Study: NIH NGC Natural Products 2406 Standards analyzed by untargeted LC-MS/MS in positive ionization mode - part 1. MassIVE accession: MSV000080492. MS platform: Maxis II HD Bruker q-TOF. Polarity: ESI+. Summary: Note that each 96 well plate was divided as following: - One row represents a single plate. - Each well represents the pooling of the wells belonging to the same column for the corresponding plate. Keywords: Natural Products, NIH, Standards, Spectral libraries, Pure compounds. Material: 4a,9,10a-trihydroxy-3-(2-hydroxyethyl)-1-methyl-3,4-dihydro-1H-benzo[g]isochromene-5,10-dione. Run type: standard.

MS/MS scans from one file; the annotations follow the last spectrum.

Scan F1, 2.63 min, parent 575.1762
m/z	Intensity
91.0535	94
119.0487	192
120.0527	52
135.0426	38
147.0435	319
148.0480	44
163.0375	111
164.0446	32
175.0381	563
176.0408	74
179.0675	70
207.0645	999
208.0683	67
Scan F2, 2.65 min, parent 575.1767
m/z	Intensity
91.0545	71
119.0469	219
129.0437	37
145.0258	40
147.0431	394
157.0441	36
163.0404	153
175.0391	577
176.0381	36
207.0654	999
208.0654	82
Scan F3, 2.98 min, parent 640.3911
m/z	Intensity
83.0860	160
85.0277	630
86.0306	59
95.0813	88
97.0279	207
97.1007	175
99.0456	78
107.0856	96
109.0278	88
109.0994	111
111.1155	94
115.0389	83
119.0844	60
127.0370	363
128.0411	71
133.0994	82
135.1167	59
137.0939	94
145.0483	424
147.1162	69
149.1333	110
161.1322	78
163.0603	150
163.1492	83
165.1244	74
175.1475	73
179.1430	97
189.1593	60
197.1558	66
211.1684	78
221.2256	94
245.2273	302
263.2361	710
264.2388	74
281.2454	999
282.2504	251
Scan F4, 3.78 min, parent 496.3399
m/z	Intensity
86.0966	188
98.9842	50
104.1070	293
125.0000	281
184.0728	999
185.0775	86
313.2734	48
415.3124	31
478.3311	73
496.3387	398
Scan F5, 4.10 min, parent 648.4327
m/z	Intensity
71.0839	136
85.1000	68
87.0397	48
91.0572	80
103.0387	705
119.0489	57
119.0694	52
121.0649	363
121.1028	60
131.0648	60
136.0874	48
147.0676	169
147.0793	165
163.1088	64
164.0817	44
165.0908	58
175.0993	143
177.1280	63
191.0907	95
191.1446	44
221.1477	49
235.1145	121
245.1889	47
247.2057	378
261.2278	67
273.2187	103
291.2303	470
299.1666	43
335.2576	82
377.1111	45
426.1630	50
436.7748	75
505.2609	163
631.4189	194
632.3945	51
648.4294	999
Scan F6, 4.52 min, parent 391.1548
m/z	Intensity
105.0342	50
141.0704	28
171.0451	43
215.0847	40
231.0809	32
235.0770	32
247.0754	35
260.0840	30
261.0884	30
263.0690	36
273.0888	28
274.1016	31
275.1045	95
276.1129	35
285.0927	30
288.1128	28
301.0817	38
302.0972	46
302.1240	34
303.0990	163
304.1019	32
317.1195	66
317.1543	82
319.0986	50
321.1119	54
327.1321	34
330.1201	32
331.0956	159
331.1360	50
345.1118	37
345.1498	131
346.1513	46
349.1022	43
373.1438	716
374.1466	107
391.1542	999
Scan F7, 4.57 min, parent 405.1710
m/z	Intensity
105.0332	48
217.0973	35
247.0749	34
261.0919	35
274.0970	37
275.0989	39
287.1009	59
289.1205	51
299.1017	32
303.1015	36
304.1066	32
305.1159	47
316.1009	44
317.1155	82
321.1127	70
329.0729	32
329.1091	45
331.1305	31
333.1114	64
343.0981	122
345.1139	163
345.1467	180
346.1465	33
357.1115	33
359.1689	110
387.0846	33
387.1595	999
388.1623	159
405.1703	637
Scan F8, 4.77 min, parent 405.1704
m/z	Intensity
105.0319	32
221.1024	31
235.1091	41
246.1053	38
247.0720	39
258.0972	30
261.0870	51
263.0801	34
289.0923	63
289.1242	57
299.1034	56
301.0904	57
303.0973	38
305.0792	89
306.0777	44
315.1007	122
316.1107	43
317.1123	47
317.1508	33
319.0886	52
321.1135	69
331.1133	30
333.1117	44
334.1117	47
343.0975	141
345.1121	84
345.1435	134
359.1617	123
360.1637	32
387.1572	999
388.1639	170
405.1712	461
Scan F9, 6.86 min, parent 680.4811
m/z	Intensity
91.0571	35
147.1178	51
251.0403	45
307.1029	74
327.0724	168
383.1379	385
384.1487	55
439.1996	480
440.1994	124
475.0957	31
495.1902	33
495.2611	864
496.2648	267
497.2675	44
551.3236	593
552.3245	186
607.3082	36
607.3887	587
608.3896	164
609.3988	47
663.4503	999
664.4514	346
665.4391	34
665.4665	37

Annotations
F1 (575.1762): Ion formula C28H31O13+; adduct and structure open.
Peak assignments: m/z 207.0645 C11H11O4+; m/z 175.0381 C10H7O3+; m/z 163.0375 C9H7O3+; m/z 147.0435 C9H7O2+; m/z 119.0487 C8H7O+; m/z 91.0535 C7H7+
F2 (575.1767): Ion formula C28H31O13+; adduct and structure open.
Peak assignments: m/z 207.0654 C11H11O4+; m/z 175.0391 C10H7O3+; m/z 163.0404 C9H7O3+; m/z 147.0431 C9H7O2+; m/z 91.0545 C7H7+
F3 (640.3911): Likely formula C30H54O13 ([M+NH4]+, ion C30H58NO13+).
Peak assignments: m/z 281.2454 C18H33O2+; m/z 263.2361 C18H31O+; m/z 245.2273 C18H29+; m/z 221.2256 C16H29+; m/z 211.1684 C13H23O2+; m/z 197.1558 C12H21O2+; m/z 179.1430 C12H19O+; m/z 175.1475 C13H19+; m/z 163.1492 C12H19+; m/z 163.0603 C6H11O5+; m/z 161.1322 C12H17+; m/z 149.1333 C11H17+; m/z 147.1162 C11H15+; m/z 145.0483 C6H9O4+; m/z 135.1167 C10H15+; m/z 133.0994 C10H13+; m/z 119.0844 C9H11+; m/z 115.0389 C5H7O3+; m/z 111.1155 C8H15+; m/z 109.0994 C8H13+; m/z 109.0278 C6H5O2+; m/z 107.0856 C8H11+; m/z 99.0456 C5H7O2+; m/z 97.1007 C7H13+; m/z 97.0279 C5H5O2+; m/z 85.0277 C4H5O2+; m/z 83.0860 C6H11+
Chance of each structure for C30H54O13 [M+NH4]+: 17-hydroxyoctadec-9-enoic acid 17-O-sophoroside, CC(CCCCCCC=CCCCCCCCC(=O)O)OC1OC(CO)C(O)C(O)C1OC1OC(CO)C(O)C(O)C1O (28%); CCCCCCCCC=CCCCCC(CCC(=O)O)OCC1OC(OC2(CO)OC(CO)C(O)C2O)C(O)C(O)C1O (4%); none of these (68%)
F4 (496.3399): Ion formula C24H51NO7P+; adduct and structure open. Likely class: Glycerophospholipids.
Peak assignments: m/z 496.3387 C24H51NO7P+ (precursor); m/z 478.3311 C24H49NO6P+ loss of H2O; m/z 313.2734 C19H37O3+; m/z 184.0728 C5H15NO4P+; m/z 125.0000 C2H6O4P+; m/z 104.1070 C5H14NO+; m/z 98.9842 H4O4P+; m/z 86.0966 C5H12N+
F5 (648.4327): Ion formula C33H62NO11+; adduct and structure open.
Peak assignments: m/z 648.4294 C33H62NO11+ (precursor); m/z 632.3945 C32H58NO11+ loss of CH4; m/z 505.2609 C24H41O11+; m/z 335.2576 C21H35O3+; m/z 291.2303 C19H31O2+; m/z 273.2187 C19H29O+; m/z 247.2057 C17H27O+; m/z 245.1889 C17H25O+; m/z 235.1145 C17H15O+; m/z 191.1446 C13H19O+; m/z 191.0907 C8H15O5+; m/z 177.1280 C12H17O+; m/z 165.0908 C10H13O2+; m/z 147.0793 C10H11O+; m/z 121.1028 C9H13+; m/z 121.0649 C8H9O+; m/z 119.0694 C5H11O3+; m/z 119.0489 C8H7O+; m/z 103.0387 C4H7O3+; m/z 85.1000 C6H13+; m/z 71.0839 C5H11+
F6 (391.1548): Likely formula C24H22O5 ([M+H]+, ion C24H23O5+). Likely class: Neoflavonoids.
Peak assignments: m/z 391.1542 C24H23O5+ (precursor); m/z 373.1438 C24H21O4+ loss of H2O; m/z 345.1498 C23H21O3+ loss of CH2O2; m/z 345.1118 C22H17O4+ loss of C2H6O; m/z 331.1360 C22H19O3+ loss of C2H4O2; m/z 331.0956 C21H15O4+ loss of C3H8O; m/z 321.1119 C20H17O4+ loss of C4H6O; m/z 319.0986 C20H15O4+ loss of C4H8O; m/z 317.1543 C22H21O2+ loss of C2H2O3; m/z 317.1195 C21H17O3+ loss of C3H6O2; m/z 303.0990 C20H15O3+ loss of C4H8O2; m/z 285.0927 C20H13O2+; m/z 275.1045 C19H15O2+; m/z 263.0690 C17H11O3+; m/z 261.0884 C18H13O2+; m/z 247.0754 C17H11O2+; m/z 235.0770 C16H11O2+; m/z 231.0809 C17H11O+; m/z 215.0847 C17H11+; m/z 171.0451 C11H7O2+; m/z 105.0342 C7H5O+
Chance of each structure for C24H22O5 [M+H]+: 6-Butyryl-5-hydroxy-4-phenylseselin, CCCC(=O)c1c2c(c3oc(=O)cc(-c4ccccc4)c3c1O)C=CC(C)(C)O2 (20%); Mesuagin, CC(C)C(=O)c1c2c(c3oc(=O)cc(-c4ccccc4)c3c1O)C=CC(C)(C)O2 (11%); CCCC(=O)c1c(O)c2c(c3c(-c4ccccc4)cc(=O)oc13)OC(C)(C)C=C2 (6%); CC1COc2c3c(c4c(-c5ccccc5)cc(=O)oc4c2C1O)OC(C)(C)C=C3 (6%); CC1CC(O)c2c(c3c(c4c(-c5ccccc5)cc(=O)oc24)OC(C)(C)C=C3)O1 (5%); none of these (52%)
F7 (405.1710): Likely formula C25H24O5 ([M+H]+, ion C25H25O5+). Likely class: Neoflavonoids.
Peak assignments: m/z 405.1703 C25H25O5+ (precursor); m/z 387.1595 C25H23O4+ loss of H2O; m/z 345.1467 C23H21O3+ loss of C2H4O2; m/z 345.1139 C22H17O4+ loss of C3H8O; m/z 343.0981 C22H15O4+ loss of C3H10O; m/z 333.1114 C21H17O4+ loss of C4H8O; m/z 321.1127 C20H17O4+ loss of C5H8O; m/z 317.1155 C21H17O3+ loss of C4H8O2; m/z 305.1159 C20H17O3+; m/z 289.1205 C20H17O2+; m/z 105.0332 C7H5O+
Chance of each structure for C25H24O5 [M+H]+: MAB5, CCC(C)C(=O)c1c2c(c3oc(=O)cc(-c4ccccc4)c3c1O)C=CC(C)(C)O2 (9%); Mammeigin, CC(C)CC(=O)c1c2c(c3oc(=O)cc(-c4ccccc4)c3c1O)C=CC(C)(C)O2 (6%); Inophyllum D, CC1Oc2c3c(c4c(-c5ccccc5)cc(=O)oc4c2C(O)C1C)OC(C)(C)C=C3 (4%); none of these (81%)
F8 (405.1704): Likely formula C25H24O5 ([M+H]+, ion C25H25O5+).
Peak assignments: m/z 405.1712 C25H25O5+ (precursor); m/z 387.1572 C25H23O4+ loss of H2O; m/z 359.1617 C24H23O3+ loss of CH2O2; m/z 345.1121 C22H17O4+ loss of C3H8O; m/z 343.0975 C22H15O4+ loss of C3H10O; m/z 333.1117 C21H17O4+ loss of C4H8O; m/z 321.1135 C20H17O4+ loss of C5H8O; m/z 315.1007 C21H15O3+ loss of C4H10O2; m/z 305.0792 C19H13O4+; m/z 299.1034 C21H15O2+; m/z 289.1242 C20H17O2+; m/z 235.1091 C17H15O+
Chance of each structure for C25H24O5 [M+H]+: MAB5, CCC(C)C(=O)c1c2c(c3oc(=O)cc(-c4ccccc4)c3c1O)C=CC(C)(C)O2 (21%); Mammeigin, CC(C)CC(=O)c1c2c(c3oc(=O)cc(-c4ccccc4)c3c1O)C=CC(C)(C)O2 (18%); CCC(C)C(=O)c1c(O)c2c(c3c(-c4ccccc4)cc(=O)oc13)OC(C)(C)C=C2 (11%); Isomammeigin, CC(C)CC(=O)c1c(O)c2c(c3c(-c4ccccc4)cc(=O)oc13)OC(C)(C)C=C2 (5%); none of these (45%)
F9 (680.4811): Ion formula C42H67NO4P+; adduct and structure open. Likely class: Organic phosphoric acids and derivatives.
Peak assignments: m/z 663.4503 C42H64O4P+ loss of NH3; m/z 607.3887 C38H56O4P+ loss of C4H11N; m/z 551.3236 C34H48O4P+; m/z 495.2611 C30H40O4P+; m/z 440.1994 C25H31NO4P+; m/z 439.1996 C26H32O4P+; m/z 383.1379 C22H24O4P+; m/z 147.1178 C11H15+
